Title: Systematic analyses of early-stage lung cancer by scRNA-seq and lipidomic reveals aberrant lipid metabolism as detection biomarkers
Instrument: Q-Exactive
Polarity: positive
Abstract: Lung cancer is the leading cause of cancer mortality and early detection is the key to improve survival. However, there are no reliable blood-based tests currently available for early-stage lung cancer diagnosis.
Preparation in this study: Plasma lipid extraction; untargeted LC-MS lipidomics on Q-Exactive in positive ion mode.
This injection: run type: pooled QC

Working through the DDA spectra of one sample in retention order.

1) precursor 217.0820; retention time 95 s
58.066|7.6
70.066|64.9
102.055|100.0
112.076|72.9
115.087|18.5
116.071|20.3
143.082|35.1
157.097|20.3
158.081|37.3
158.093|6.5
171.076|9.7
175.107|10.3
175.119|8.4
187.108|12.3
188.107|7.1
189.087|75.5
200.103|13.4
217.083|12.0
Main product ions: 189.087 C7H13N2O4+, 112.076 C6H10NO+, 102.055 C4H8NO2+. Ion C8H13N2O5+, likely [M+H]+ of C8H12N2O5; structure open. Likely class: Carboxylic acids and derivatives. Estimated probability 0.79.
Structure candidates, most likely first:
  Ethylenediaminetriacetic acid, O=C(O)CNCCN(CC(=O)O)CC(=O)O as [M+H-H2O]+ 0.06
  2-[4-(carboxymethyl)-3-oxopiperazin-1-yl]acetic acid, O=C(O)CN1CCN(CC(=O)O)C(=O)C1 as [M+H]+ 0.04
  something else 0.90

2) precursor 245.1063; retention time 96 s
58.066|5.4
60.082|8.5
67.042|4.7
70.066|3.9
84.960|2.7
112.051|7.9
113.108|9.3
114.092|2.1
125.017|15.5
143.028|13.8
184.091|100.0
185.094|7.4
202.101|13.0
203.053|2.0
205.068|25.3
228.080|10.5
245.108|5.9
Best ion formula, uncertain: C9H17N4O2S+. Estimated probability 0.76.

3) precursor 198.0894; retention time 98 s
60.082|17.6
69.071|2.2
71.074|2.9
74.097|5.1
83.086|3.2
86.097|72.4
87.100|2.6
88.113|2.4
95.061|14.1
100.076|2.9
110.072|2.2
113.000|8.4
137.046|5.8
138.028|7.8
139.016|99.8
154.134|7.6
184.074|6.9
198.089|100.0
Ion formula C6H17NO4P+; adduct and structure open. Estimated probability 1.00.
Structure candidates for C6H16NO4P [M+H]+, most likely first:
  2-[hydroxy(methoxy)phosphoryl]oxyethyl-trimethylazanium, COP(=O)([O-])OCC[N+](C)(C)C 0.30
  something else 0.70

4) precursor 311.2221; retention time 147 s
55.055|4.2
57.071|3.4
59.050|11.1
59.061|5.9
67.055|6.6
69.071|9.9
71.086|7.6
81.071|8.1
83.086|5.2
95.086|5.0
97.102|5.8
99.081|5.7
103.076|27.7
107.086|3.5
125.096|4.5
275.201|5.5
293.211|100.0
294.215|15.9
Assigned ions: 293.211 C18H29O3+, 103.076 C5H11O2+, 81.071 C6H9+, 71.086 C5H11+, 69.071 C5H9+, 59.050 C3H7O+. Ion formula C18H31O4+; adduct and structure open. Estimated probability 0.99.

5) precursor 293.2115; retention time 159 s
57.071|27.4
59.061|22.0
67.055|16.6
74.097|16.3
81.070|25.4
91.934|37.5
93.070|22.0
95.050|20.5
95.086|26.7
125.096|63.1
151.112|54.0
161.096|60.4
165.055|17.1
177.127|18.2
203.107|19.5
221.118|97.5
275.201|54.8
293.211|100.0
Assigned ions: 221.118 C13H17O3+, 161.096 C11H13O+, 125.096 C8H13O+. Ion formula C18H29O3+; adduct and structure open. Estimated probability 0.99.

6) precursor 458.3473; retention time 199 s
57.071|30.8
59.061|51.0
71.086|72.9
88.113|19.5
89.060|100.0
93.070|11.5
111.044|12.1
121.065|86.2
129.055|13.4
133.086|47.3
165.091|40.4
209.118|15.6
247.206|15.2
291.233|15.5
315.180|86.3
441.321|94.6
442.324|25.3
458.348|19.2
Ion formula C25H48NO6+; adduct and structure open. Likely class: Benzene and substituted derivatives. Estimated probability 1.00.

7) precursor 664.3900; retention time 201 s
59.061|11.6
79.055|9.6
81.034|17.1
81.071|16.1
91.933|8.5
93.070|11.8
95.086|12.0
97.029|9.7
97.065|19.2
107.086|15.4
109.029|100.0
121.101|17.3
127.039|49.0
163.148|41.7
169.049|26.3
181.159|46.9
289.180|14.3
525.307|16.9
Ion C32H58NO13+, likely [M+NH4]+ of C32H54O13; structure open. Estimated probability 0.93.

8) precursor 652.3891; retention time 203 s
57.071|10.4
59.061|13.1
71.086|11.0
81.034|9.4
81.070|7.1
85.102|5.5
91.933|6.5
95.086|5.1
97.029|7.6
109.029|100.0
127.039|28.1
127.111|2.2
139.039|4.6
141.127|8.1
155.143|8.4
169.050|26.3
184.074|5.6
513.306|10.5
Assigned ions: 169.050 C8H9O4+, 127.039 C6H7O3+, 109.029 C6H5O2+, 81.034 C5H5O+, 71.086 C5H11+, 57.071 C4H9+. Ion C31H58NO13+, likely [M+NH4]+ of C31H54O13; structure open. Likely class: Saccharolipids. Estimated probability 0.93.
Structure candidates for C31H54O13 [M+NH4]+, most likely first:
  CCCCCCCCCCCCCCC(=O)OC1C(OC(C)=O)C(COC(C)=O)OC(OCC(O)C(O)CO)C1OC(C)=O 0.09
  CCCCCCCCCCCCCC(=O)OC1C(OC(C)=O)C(COC(C)=O)OC(OCC(O)C(O)CO)C1OC(=O)CC (in silico) 0.04
  something else 0.87

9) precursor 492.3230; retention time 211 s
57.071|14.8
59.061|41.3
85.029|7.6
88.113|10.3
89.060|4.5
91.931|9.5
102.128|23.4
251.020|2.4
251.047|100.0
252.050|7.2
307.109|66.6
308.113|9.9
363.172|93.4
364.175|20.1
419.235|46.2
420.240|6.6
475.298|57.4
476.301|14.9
Ion formula C28H47NO4P+; adduct and structure open. Estimated probability 0.98.

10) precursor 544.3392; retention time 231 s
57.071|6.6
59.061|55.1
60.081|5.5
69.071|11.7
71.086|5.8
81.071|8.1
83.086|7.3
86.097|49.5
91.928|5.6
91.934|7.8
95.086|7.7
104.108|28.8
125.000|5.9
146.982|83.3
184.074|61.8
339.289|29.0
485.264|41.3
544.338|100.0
Ion formula C26H52NNaO7P+; adduct and structure open. Estimated probability 0.99.

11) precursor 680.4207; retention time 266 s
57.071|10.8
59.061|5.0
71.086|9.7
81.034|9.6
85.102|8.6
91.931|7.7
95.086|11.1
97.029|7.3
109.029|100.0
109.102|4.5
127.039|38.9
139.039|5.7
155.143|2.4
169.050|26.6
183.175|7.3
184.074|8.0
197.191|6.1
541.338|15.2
Ion C33H62NO13+, likely [M+NH4]+ of C33H58O13; structure open. Likely class: Saccharolipids. Estimated probability 0.94.
Structure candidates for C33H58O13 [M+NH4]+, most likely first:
  CCCCCCCCCCCC(=O)OC1C(OCC(O)C(O)CO)OC(COC(C)=O)C(OC(C)=O)C1OC(=O)CCCCCC (in silico) 0.13
  Ustilipid E1, CCCCCCCCCCCCCCCC(=O)OC1C(OC(C)=O)C(COC(C)=O)OC(OCC(O)C(O)CO)C1OC(=O)CC 0.03
  something else 0.84

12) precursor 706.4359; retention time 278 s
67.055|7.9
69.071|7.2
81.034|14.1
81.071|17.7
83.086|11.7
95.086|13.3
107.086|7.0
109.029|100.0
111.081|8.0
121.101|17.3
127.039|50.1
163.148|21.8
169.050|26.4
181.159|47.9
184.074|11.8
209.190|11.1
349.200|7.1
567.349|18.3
Main product ions: 181.159 C12H21O+, 169.050 C8H9O4+, 163.148 C12H19+, 127.039 C6H7O3+, 109.029 C6H5O2+, 81.071 C6H9+. Ion C35H64NO13+, likely [M+NH4]+ of C35H60O13; structure open. Estimated probability 0.98.

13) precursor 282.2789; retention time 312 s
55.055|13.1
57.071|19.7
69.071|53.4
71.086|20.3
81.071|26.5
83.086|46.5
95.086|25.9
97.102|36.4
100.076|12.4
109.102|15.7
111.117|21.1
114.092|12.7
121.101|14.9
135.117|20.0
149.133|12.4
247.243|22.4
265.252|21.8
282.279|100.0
Fragment formulas: 97.102 C7H13+, 83.086 C6H11+, 69.071 C5H9+. Ion formula C18H36NO+; adduct and structure open. Estimated probability 1.00.

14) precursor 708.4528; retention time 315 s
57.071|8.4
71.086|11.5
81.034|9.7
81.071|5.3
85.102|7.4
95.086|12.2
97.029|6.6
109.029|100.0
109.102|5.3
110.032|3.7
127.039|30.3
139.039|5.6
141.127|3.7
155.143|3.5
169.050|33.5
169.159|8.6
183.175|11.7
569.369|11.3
Ion C35H66NO13+, likely [M+NH4]+ of C35H62O13; structure open. Likely class: Saccharolipids. Estimated probability 0.97.
Structure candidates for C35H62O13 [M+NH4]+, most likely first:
  CCCCCCCCCCCC(=O)OC1C(OCC(O)C(O)CO)OC(COC(C)=O)C(OC(C)=O)C1OC(=O)CCCCCCCC (in silico) 0.17
  something else 0.83

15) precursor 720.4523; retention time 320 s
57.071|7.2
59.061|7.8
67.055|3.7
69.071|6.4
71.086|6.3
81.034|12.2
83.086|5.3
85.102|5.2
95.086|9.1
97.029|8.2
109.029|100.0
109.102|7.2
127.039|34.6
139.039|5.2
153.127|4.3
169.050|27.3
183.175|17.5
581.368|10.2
Fragment formulas: 169.050 C8H9O4+, 127.039 C6H7O3+, 109.029 C6H5O2+. Ion C36H66NO13+, likely [M+NH4]+ of C36H62O13; structure open. Estimated probability 0.99.

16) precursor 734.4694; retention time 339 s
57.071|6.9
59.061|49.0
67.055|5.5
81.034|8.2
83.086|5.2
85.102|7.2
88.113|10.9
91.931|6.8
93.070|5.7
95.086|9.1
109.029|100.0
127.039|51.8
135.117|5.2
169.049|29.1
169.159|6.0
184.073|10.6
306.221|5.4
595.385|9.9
Peaks explained: 169.049 C8H9O4+, 127.039 C6H7O3+, 109.029 C6H5O2+, 95.086 C7H11+. Ion C37H68NO13+, likely [M+NH4]+ of C37H64O13; structure open. Estimated probability 0.91.

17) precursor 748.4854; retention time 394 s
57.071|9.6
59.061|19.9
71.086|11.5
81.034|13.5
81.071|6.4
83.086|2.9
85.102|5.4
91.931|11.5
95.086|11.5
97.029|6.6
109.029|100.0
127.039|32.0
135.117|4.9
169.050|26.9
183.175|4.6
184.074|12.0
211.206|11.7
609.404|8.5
Ion C38H70NO13+, likely [M+NH4]+ of C38H66O13; structure open. Estimated probability 0.91.

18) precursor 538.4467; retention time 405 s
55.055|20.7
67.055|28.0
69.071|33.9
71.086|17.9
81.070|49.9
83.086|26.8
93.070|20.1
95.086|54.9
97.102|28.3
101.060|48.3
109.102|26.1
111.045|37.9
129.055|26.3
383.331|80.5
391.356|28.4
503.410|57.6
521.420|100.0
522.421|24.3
Ion C32H60NO5+, likely [M+NH4]+ of C32H56O5; structure open. Estimated probability 0.76.

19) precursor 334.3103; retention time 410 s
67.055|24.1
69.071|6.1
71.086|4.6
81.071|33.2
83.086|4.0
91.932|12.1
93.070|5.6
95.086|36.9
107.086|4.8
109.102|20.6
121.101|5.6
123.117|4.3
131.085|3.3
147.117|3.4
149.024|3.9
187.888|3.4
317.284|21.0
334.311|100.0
Fragment formulas: 317.284 C22H37O+, 95.086 C7H11+, 81.071 C6H9+, 67.055 C5H7+. Ion formula C22H40NO+; adduct and structure open. Estimated probability 1.00.

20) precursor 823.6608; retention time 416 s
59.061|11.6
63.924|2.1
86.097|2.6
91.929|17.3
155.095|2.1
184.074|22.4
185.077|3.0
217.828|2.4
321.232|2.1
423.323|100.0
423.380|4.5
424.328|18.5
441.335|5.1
Ion formula C54H88NaO4+; adduct and structure open. Likely class: Steroids and steroid derivatives. Estimated probability 0.94.

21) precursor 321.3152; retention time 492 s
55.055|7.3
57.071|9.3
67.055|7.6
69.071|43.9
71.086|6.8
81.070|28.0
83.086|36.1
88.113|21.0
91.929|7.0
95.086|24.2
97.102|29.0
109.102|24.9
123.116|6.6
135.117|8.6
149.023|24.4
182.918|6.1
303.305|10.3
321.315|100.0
Main product ions: 109.102 C8H13+, 97.102 C7H13+, 95.086 C7H11+, 83.086 C6H11+, 81.070 C6H9+, 69.071 C5H9+. Ion formula C22H41O+; adduct and structure open. Possibly formed in the source. Estimated probability 0.93.

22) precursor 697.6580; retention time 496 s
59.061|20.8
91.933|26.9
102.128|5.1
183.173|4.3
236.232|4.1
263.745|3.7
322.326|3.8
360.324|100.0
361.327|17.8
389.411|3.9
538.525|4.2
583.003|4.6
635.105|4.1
Ion formula C44H86N2NaO2+; adduct and structure open. This ion alone may not settle the call. Estimated probability 0.93.

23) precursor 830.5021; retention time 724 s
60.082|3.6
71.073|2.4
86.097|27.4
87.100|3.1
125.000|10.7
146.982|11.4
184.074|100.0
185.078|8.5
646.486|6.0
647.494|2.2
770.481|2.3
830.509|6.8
Not annotated.

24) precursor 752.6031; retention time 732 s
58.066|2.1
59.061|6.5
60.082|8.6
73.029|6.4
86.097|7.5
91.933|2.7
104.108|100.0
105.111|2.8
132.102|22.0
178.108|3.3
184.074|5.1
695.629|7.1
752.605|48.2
Main product ions: 132.102 C6H14NO2+, 104.108 C5H14NO+, 86.097 C5H12N+, 60.082 C3H10N+. Best ion formula, uncertain: C44H82NO8+.

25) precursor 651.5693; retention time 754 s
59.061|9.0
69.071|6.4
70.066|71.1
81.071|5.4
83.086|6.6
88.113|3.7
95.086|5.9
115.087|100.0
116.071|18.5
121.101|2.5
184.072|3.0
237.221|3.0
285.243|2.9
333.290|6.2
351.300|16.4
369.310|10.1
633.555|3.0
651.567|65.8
Fragments: 115.087 C5H11N2O+, 70.066 C4H8N+. Ion C39H75N2O5+, likely [M+H]+ of C39H74N2O5; structure open. Likely class: Carboxylic acids and derivatives. Estimated probability 0.97.
Structure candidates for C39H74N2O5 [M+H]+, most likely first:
  CCCCCCCCC=CCCCCCCCC(=O)OC(CCCCCCCCCCCCC)CC(=O)NC(CCCN)C(=O)O (in silico) 0.12
  CCCCCCCCC=CCCCCCCCC(=O)OC(CCCCCCCC)CCCCCCC(=O)NC(CCCN)C(=O)O 0.08
  CCCCCCC=CCCCCCCCC(=O)OC(CCCCCCCCC)CCCCCCCC(=O)NC(CCCN)C(=O)O 0.05
  something else 0.75

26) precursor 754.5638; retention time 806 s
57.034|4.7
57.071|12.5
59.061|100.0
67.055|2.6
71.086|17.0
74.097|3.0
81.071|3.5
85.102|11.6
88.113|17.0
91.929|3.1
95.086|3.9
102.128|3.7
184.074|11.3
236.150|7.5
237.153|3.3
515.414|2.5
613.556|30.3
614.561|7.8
Level 3: DGTS 36:7 | C46H75NO7 | [M+H]+.

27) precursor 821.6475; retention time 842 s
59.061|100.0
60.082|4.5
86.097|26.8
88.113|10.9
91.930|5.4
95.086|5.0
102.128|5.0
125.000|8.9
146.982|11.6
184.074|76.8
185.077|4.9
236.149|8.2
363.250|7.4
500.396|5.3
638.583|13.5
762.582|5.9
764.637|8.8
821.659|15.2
Ion C46H91N2NaO6P+, likely [M+Na]+ of C46H91N2O6P; structure open. Estimated probability 0.90.

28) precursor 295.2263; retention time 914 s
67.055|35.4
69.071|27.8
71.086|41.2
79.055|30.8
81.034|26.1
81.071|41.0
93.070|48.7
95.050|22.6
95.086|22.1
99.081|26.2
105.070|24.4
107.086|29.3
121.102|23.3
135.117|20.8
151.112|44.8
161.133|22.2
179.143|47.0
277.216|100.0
Assigned ions: 277.216 C18H29O2+, 179.143 C12H19O+, 151.112 C10H15O+, 93.070 C7H9+, 81.071 C6H9+, 71.086 C5H11+. Ion formula C18H31O3+; adduct and structure open. Estimated probability 1.00.

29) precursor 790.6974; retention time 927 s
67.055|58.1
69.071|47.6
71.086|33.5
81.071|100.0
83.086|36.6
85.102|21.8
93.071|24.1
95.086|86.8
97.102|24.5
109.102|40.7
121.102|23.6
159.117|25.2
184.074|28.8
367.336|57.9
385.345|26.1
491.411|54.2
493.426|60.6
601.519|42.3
Ion C49H92NO6+, likely [M+NH4]+ of C49H88O6; structure open. Likely class: Glycerolipids. Estimated probability 0.95.
